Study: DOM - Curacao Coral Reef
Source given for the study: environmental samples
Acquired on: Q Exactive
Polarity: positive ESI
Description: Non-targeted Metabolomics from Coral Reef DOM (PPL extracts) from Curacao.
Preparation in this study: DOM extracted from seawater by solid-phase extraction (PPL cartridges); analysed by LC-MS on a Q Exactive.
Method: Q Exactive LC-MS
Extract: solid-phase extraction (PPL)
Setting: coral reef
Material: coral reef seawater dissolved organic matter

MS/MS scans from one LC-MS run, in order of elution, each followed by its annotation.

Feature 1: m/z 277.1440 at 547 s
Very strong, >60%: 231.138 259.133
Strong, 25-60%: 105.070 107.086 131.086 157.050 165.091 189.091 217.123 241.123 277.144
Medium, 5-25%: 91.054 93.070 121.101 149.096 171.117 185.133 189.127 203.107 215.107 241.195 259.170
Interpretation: Ion formula C16H21O4+; adduct and structure open. Estimated probability 1.00.
Fragment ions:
277.144 C16H21O4+ (precursor)
259.133 C16H19O3+ loss of H2O
241.123 C16H17O2+ loss of 2 H2O
231.138 C15H19O2+ loss of CH2O2
217.123 C14H17O2+ loss of C2H4O2
215.107 C14H15O2+ loss of C2H6O2
203.107 C13H15O2+ loss of C3H6O2
189.127 C13H17O+ loss of C3H4O3
189.091 C12H13O2+ loss of C4H8O2
185.133 C14H17+ loss of C2H4O4
171.117 C13H15+
165.091 C10H13O2+
157.050 C7H9O4+
149.096 C10H13O+
131.086 C10H11+
121.101 C9H13+
107.086 C8H11+
105.070 C8H9+
93.070 C7H9+
91.054 C7H7+

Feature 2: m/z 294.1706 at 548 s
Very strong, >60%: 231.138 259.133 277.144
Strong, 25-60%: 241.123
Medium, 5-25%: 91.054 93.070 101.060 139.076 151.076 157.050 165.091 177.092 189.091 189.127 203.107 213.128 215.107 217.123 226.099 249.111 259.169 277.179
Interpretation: Ion C16H24NO4+, likely [M+NH4]+ of C16H20O4; structure open. Estimated probability 0.97.
Candidates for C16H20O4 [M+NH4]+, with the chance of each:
CC1=C(C)C(=O)C(CCC2(C)CCC(=O)O2)=C(C)C1=O: 0.24
CC(=CCC1=C(C)C(=O)C(C)=C(C)C1=O)CCC(=O)O: 0.16
other: 0.60
Fragment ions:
277.144 C16H21O4+ loss of NH3
259.133 C16H19O3+ loss of H2O + NH3
241.123 C16H17O2+ loss of 2 H2O + NH3
231.138 C15H19O2+ loss of CH5NO2
217.123 C14H17O2+ loss of C2H7NO2
215.107 C14H15O2+ loss of C2H9NO2
213.128 C15H17O+ loss of CH7NO3
203.107 C13H15O2+ loss of C3H9NO2
189.127 C13H17O+
189.091 C12H13O2+
177.092 C11H13O2+
165.091 C10H13O2+
157.050 C7H9O4+
151.076 C9H11O2+
139.076 C8H11O2+
101.060 C5H9O2+
93.070 C7H9+
91.054 C7H7+

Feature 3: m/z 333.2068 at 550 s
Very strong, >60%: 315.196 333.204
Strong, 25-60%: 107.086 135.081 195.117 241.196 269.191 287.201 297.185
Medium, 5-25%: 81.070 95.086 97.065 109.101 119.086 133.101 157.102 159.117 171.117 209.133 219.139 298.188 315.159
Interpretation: No annotation.

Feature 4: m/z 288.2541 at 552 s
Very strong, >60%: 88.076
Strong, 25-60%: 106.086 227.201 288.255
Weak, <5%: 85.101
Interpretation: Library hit: Lauryl diethanolamide; C16H33NO3; [M+H]+; OCCN(CCO)C(=O)CCCCCCCCCCC. Chain isomers are possible.
Fragment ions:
288.255 C16H34NO3+ (precursor)
227.201 C14H27O2+ loss of C2H7NO
106.086 C4H12NO2+
88.076 C4H10NO+
85.101 C6H13+

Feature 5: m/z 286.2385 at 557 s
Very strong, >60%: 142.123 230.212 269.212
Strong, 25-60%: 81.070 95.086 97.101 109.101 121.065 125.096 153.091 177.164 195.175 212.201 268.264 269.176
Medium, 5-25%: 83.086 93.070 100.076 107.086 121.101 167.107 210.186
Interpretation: Ion formula C16H32NO3+; adduct and structure open. Estimated probability 0.97.
Fragment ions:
269.212 C16H29O3+ loss of NH3
230.212 C13H28NO2+ loss of C3H4O
212.201 C13H26NO+ loss of C3H6O2
210.186 C13H24NO+ loss of C3H8O2
195.175 C13H23O+ loss of C3H9NO2
177.164 C13H21+
153.091 C9H13O2+
142.123 C8H16NO+
125.096 C8H13O+
121.101 C9H13+
121.065 C8H9O+
109.101 C8H13+
107.086 C8H11+
100.076 C5H10NO+
97.101 C7H13+
95.086 C7H11+
93.070 C7H9+
83.086 C6H11+
81.070 C6H9+

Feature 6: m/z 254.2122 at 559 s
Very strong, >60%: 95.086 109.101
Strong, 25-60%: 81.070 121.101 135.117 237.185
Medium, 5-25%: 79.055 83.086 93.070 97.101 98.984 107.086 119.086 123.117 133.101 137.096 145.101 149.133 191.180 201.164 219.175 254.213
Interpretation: Ion formula C15H28NO2+; adduct and structure open. Estimated probability 0.97.
Fragment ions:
254.213 C15H28NO2+ (precursor)
237.185 C15H25O2+ loss of NH3
219.175 C15H23O+ loss of H2O + NH3
201.164 C15H21+ loss of 2 H2O + NH3
191.180 C14H23+ loss of CH5NO2
149.133 C11H17+
137.096 C9H13O+
135.117 C10H15+
133.101 C10H13+
123.117 C9H15+
121.101 C9H13+
119.086 C9H11+
109.101 C8H13+
107.086 C8H11+
97.101 C7H13+
95.086 C7H11+
93.070 C7H9+
83.086 C6H11+
81.070 C6H9+
79.055 C6H7+

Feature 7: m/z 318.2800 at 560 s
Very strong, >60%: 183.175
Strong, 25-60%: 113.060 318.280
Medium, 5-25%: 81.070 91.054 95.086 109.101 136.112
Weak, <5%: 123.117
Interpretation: Best ion formula, uncertain: C21H36NO+. Estimated probability 0.85.
Fragment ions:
318.280 C21H36NO+ (precursor)
183.175 C12H23O+
136.112 C9H14N+
109.101 C8H13+
95.086 C7H11+
91.054 C7H7+
81.070 C6H9+

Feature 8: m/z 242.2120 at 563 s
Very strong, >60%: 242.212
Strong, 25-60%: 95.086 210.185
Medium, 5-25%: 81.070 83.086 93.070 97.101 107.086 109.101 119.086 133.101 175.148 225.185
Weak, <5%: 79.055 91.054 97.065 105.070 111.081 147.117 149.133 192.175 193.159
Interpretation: Ion formula C14H28NO2+; adduct and structure open. Estimated probability 1.00.
Fragment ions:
242.212 C14H28NO2+ (precursor)
225.185 C14H25O2+ loss of NH3
210.185 C13H24NO+ loss of CH4O
193.159 C13H21O+ loss of CH7NO
192.175 C13H22N+ loss of CH6O2
175.148 C13H19+ loss of CH9NO2
149.133 C11H17+ loss of C3H11NO2
147.117 C11H15+ loss of C3H13NO2
133.101 C10H13+
119.086 C9H11+
111.081 C7H11O+
109.101 C8H13+
107.086 C8H11+
105.070 C8H9+
97.101 C7H13+
97.065 C6H9O+
95.086 C7H11+
93.070 C7H9+
91.054 C7H7+
83.086 C6H11+
81.070 C6H9+
79.055 C6H7+

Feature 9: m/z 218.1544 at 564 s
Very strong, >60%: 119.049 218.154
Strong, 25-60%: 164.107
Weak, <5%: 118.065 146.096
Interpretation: Ion C14H20NO+, likely [M+H]+ of C14H19NO; structure open. Estimated probability 0.98.
Fragment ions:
218.154 C14H20NO+ (precursor)
164.107 C10H14NO+ loss of C4H6
119.049 C8H7O+ loss of C6H13N

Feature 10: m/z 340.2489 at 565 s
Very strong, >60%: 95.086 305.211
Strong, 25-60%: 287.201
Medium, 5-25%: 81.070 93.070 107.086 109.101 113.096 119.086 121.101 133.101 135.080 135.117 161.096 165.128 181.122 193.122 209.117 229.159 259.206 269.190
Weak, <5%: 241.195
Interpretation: Ion formula C19H34NO4+; adduct and structure open. Estimated probability 1.00.
Fragment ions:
305.211 C19H29O3+ loss of H2O + NH3
287.201 C19H27O2+ loss of 2 H2O + NH3
269.190 C19H25O+ loss of H9NO3
259.206 C18H27O+ loss of CH7NO3
241.195 C18H25+ loss of CH9NO4
229.159 C16H21O+
209.117 C12H17O3+
193.122 C12H17O2+
181.122 C11H17O2+
165.128 C11H17O+
161.096 C11H13O+
135.117 C10H15+
135.080 C9H11O+
133.101 C10H13+
121.101 C9H13+
119.086 C9H11+
113.096 C7H13O+
109.101 C8H13+
107.086 C8H11+
95.086 C7H11+
93.070 C7H9+
81.070 C6H9+

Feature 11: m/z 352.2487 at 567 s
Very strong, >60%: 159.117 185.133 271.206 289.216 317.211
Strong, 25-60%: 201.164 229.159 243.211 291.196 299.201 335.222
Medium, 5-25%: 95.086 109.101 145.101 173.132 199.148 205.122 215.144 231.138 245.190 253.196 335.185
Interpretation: Ion C20H34NO4+, likely [M+NH4]+ of C20H30O4; structure open. Estimated probability 0.99.
Fragment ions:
335.222 C20H31O4+ loss of NH3
317.211 C20H29O3+ loss of H2O + NH3
299.201 C20H27O2+ loss of 2 H2O + NH3
291.196 C18H27O3+ loss of C2H7NO
289.216 C19H29O2+ loss of CH5NO2
271.206 C19H27O+ loss of CH7NO3
253.196 C19H25+ loss of CH9NO4
245.190 C17H25O+
243.211 C18H27+
205.122 C13H17O2+
201.164 C15H21+
185.133 C14H17+
173.132 C13H17+
159.117 C12H15+
145.101 C11H13+
109.101 C8H13+
95.086 C7H11+

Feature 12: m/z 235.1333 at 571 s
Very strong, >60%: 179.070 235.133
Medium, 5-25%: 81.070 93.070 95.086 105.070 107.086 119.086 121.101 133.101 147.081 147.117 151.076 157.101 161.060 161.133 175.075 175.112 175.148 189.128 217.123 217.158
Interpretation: Ion formula C14H19O3+; adduct and structure open. Estimated probability 1.00.
Fragment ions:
235.133 C14H19O3+ (precursor)
217.123 C14H17O2+ loss of H2O
189.128 C13H17O+ loss of CH2O2
179.070 C10H11O3+ loss of C4H8
175.112 C12H15O+ loss of C2H4O2
175.075 C11H11O2+ loss of C3H8O
161.133 C12H17+ loss of C2H2O3
161.060 C10H9O2+ loss of C4H10O
157.101 C12H13+ loss of C2H6O3
151.076 C9H11O2+ loss of C5H8O
147.117 C11H15+ loss of C3H4O3
147.081 C10H11O+ loss of C4H8O2
133.101 C10H13+
121.101 C9H13+
119.086 C9H11+
107.086 C8H11+
105.070 C8H9+
95.086 C7H11+
93.070 C7H9+
81.070 C6H9+

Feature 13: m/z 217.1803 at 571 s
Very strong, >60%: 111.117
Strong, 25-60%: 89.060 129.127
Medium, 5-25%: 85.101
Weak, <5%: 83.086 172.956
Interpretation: Ion C12H25O3+, likely [M+H]+ of C12H24O3; structure open. Estimated probability 0.97.
Fragment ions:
129.127 C8H17O+ loss of C4H8O2
111.117 C8H15+
85.101 C6H13+
83.086 C6H11+

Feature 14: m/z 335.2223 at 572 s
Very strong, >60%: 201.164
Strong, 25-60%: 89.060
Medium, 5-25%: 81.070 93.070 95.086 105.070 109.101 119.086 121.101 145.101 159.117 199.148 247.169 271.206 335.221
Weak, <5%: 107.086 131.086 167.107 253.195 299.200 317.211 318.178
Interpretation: Ion formula C20H31O4+; adduct and structure open. Estimated probability 1.00.
Fragment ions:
335.221 C20H31O4+ (precursor)
317.211 C20H29O3+ loss of H2O
271.206 C19H27O+ loss of CH2O2 + H2O
253.195 C19H25+ loss of CH6O4
247.169 C16H23O2+ loss of C4H8O2
201.164 C15H21+
199.148 C15H19+
167.107 C10H15O2+
159.117 C12H15+
145.101 C11H13+
131.086 C10H11+
121.101 C9H13+
119.086 C9H11+
109.101 C8H13+
105.070 C8H9+
95.086 C7H11+
93.070 C7H9+
81.070 C6H9+

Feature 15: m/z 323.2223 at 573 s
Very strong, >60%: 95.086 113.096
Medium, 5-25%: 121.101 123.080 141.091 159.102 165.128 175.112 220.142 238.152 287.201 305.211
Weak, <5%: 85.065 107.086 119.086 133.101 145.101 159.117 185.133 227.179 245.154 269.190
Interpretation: Ion formula C19H31O4+; adduct and structure open. Estimated probability 0.99.
Fragment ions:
305.211 C19H29O3+ loss of H2O
287.201 C19H27O2+ loss of 2 H2O
269.190 C19H25O+ loss of 3 H2O
245.154 C16H21O2+ loss of C3H10O2
227.179 C17H23+ loss of C2H8O4
175.112 C12H15O+
165.128 C11H17O+
159.102 C8H15O3+
141.091 C8H13O2+
133.101 C10H13+
123.080 C8H11O+
121.101 C9H13+
113.096 C7H13O+
107.086 C8H11+
95.086 C7H11+
85.065 C5H9O+

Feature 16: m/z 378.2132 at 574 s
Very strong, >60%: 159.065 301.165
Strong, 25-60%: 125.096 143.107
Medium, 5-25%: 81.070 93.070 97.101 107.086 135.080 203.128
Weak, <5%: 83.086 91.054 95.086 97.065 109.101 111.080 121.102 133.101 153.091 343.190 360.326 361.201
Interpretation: Ion C17H32NO8+, likely [M+NH4]+ of C17H28O8; structure open. Likely class: Glycerolipids. Estimated probability 0.99.
Fragment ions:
301.165 C15H25O6+ loss of C2H7NO2
203.128 C10H19O4+
159.065 C7H11O4+
143.107 C8H15O2+
135.080 C9H11O+
133.101 C10H13+
125.096 C8H13O+
121.102 C9H13+
107.086 C8H11+
97.101 C7H13+
95.086 C7H11+
93.070 C7H9+
91.054 C7H7+
83.086 C6H11+
81.070 C6H9+

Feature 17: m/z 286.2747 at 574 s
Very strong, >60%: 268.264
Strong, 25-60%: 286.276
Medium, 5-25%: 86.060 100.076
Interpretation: Ion C17H36NO2+, likely [M+H]+ of C17H35NO2; structure open. Estimated probability 0.88.
Fragment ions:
286.276 C17H36NO2+ (precursor)
268.264 C17H34NO+ loss of H2O
100.076 C5H10NO+
86.060 C4H8NO+

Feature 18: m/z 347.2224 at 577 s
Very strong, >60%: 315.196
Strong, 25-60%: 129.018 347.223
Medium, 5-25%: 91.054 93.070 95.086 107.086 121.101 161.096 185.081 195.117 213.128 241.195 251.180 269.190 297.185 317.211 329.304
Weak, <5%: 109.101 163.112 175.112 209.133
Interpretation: Ion C21H31O4+, likely [M+H]+ of C21H30O4; structure open. Estimated probability 0.95.
Fragment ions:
347.223 C21H31O4+ (precursor)
317.211 C20H29O3+ loss of CH2O
315.196 C20H27O3+ loss of CH4O
297.185 C20H25O2+ loss of CH6O2
269.190 C19H25O+ loss of C2H6O3
251.180 C19H23+ loss of C2H8O4
241.195 C18H25+
213.128 C15H17O+
185.081 C9H13O4+
175.112 C12H15O+
163.112 C11H15O+
161.096 C11H13O+
129.018 C5H5O4+
121.101 C9H13+
109.101 C8H13+
107.086 C8H11+
95.086 C7H11+
93.070 C7H9+
91.054 C7H7+

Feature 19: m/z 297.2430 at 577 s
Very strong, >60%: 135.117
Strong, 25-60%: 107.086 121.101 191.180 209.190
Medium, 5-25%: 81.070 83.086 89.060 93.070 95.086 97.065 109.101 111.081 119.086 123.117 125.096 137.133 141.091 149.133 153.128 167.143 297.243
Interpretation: Ion formula C18H33O3+; adduct and structure open. Estimated probability 1.00.
Fragment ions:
297.243 C18H33O3+ (precursor)
209.190 C14H25O+ loss of C4H8O2
191.180 C14H23+
167.143 C11H19O+
153.128 C10H17O+
149.133 C11H17+
141.091 C8H13O2+
137.133 C10H17+
135.117 C10H15+
125.096 C8H13O+
123.117 C9H15+
121.101 C9H13+
119.086 C9H11+
111.081 C7H11O+
109.101 C8H13+
107.086 C8H11+
97.065 C6H9O+
95.086 C7H11+
93.070 C7H9+
83.086 C6H11+
81.070 C6H9+

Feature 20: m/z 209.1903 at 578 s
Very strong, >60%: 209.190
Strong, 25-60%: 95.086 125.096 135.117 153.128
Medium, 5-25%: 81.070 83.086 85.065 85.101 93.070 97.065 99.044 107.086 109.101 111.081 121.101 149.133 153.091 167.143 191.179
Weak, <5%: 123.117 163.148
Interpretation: Ion formula C14H25O+; adduct and structure open. Estimated probability 1.00.
Fragment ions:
209.190 C14H25O+ (precursor)
191.179 C14H23+ loss of H2O
167.143 C11H19O+ loss of C3H6
163.148 C12H19+ loss of C2H6O
153.128 C10H17O+ loss of C4H8
149.133 C11H17+ loss of C3H8O
135.117 C10H15+ loss of C4H10O
125.096 C8H13O+ loss of C6H12
123.117 C9H15+ loss of C5H10O
121.101 C9H13+ loss of C5H12O
111.081 C7H11O+ loss of C7H14
109.101 C8H13+
107.086 C8H11+
97.065 C6H9O+
95.086 C7H11+
93.070 C7H9+
85.101 C6H13+
85.065 C5H9O+
83.086 C6H11+
81.070 C6H9+

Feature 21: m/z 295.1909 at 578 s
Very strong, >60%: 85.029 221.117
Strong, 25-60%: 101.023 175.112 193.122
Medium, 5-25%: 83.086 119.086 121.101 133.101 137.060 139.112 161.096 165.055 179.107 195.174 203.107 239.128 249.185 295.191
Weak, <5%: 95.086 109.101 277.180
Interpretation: Ion C17H27O4+, likely [M+H]+ of C17H26O4; structure open. Estimated probability 0.86.
Fragment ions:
295.191 C17H27O4+ (precursor)
277.180 C17H25O3+ loss of H2O
249.185 C16H25O2+ loss of CH2O2
239.128 C13H19O4+ loss of C4H8
221.117 C13H17O3+ loss of C4H10O
195.174 C13H23O+
193.122 C12H17O2+
179.107 C11H15O2+
175.112 C12H15O+
165.055 C9H9O3+
161.096 C11H13O+
139.112 C9H15O+
137.060 C8H9O2+
133.101 C10H13+
121.101 C9H13+
119.086 C9H11+
109.101 C8H13+
101.023 C4H5O3+
95.086 C7H11+
85.029 C4H5O2+
83.086 C6H11+

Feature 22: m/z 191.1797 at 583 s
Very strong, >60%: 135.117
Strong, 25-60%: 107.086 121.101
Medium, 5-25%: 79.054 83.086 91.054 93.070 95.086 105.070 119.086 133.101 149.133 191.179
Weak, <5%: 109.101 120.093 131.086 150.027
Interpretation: Ion formula C14H23+; adduct and structure open. May be an in-source fragment. Estimated probability 1.00.
Fragment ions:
191.179 C14H23+ (precursor)
149.133 C11H17+ loss of C3H6
135.117 C10H15+ loss of C4H8
133.101 C10H13+ loss of C4H10
121.101 C9H13+ loss of C5H10
119.086 C9H11+ loss of C5H12
109.101 C8H13+ loss of C6H10
107.086 C8H11+ loss of C6H12
105.070 C8H9+ loss of C6H14
95.086 C7H11+ loss of C7H12
93.070 C7H9+ loss of C7H14
91.054 C7H7+
83.086 C6H11+
79.054 C6H7+

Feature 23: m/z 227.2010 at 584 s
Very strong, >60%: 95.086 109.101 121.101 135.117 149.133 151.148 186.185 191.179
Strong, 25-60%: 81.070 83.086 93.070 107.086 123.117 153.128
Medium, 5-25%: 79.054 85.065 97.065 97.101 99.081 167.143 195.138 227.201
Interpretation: Ion formula C14H27O2+; adduct and structure open. Estimated probability 1.00.
Fragment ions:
227.201 C14H27O2+ (precursor)
191.179 C14H23+ loss of 2 H2O
167.143 C11H19O+ loss of C3H8O
153.128 C10H17O+ loss of C4H10O
151.148 C11H19+ loss of C3H8O2
149.133 C11H17+ loss of C3H10O2
123.117 C9H15+
121.101 C9H13+
109.101 C8H13+
107.086 C8H11+
99.081 C6H11O+
97.101 C7H13+
97.065 C6H9O+
95.086 C7H11+
93.070 C7H9+
85.065 C5H9O+
83.086 C6H11+
81.070 C6H9+
79.054 C6H7+

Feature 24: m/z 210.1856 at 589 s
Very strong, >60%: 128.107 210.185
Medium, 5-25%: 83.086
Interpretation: Ion C13H24NO+, likely [M+H]+ of C13H23NO; structure open. Estimated probability 0.97.
Candidates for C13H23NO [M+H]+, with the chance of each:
N,N-dicyclohexylformamide, O=CN(C1CCCCC1)C1CCCCC1: 0.40
N-cyclohexylcyclohexanecarboxamide, O=C(NC1CCCCC1)C1CCCCC1: 0.07
other: 0.53
Fragment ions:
210.185 C13H24NO+ (precursor)
128.107 C7H14NO+ loss of C6H10
83.086 C6H11+

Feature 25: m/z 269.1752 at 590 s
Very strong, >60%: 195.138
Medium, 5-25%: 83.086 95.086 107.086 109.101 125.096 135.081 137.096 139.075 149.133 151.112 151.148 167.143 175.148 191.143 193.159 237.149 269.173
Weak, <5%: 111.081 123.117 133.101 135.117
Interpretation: Ion formula C15H25O4+; adduct and structure open. Estimated probability 1.00.
Fragment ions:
269.173 C15H25O4+ (precursor)
237.149 C14H21O3+ loss of CH4O
195.138 C12H19O2+ loss of C3H6O2
193.159 C13H21O+ loss of C2H4O3
191.143 C13H19O+ loss of C2H6O3
175.148 C13H19+ loss of C2H6O4
167.143 C11H19O+
151.148 C11H19+
151.112 C10H15O+
149.133 C11H17+
139.075 C8H11O2+
137.096 C9H13O+
135.117 C10H15+
135.081 C9H11O+
133.101 C10H13+
125.096 C8H13O+
123.117 C9H15+
109.101 C8H13+
107.086 C8H11+
95.086 C7H11+
83.086 C6H11+
